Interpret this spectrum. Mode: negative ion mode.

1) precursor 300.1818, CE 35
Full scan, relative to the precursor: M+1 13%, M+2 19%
HIGH [>25%]:
99.0084 [C4H3O3-]
MID [5-25%]:
55.0185 [C3H3O-]	128.0347 [C5H6NO3-]
LOW [<5%]:
72.0854	78.0658	84.0811	114.0554	150.8631	227.1396
Result: The ion is C15H26NO5-. Eluted at 2.8 min.

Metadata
Organism: Vibrio cholerae
MS platform: Thermo Fusion Orbitrap
Sample: material: bacterial cells; method: hilic neg; strain: N16961 background
Title: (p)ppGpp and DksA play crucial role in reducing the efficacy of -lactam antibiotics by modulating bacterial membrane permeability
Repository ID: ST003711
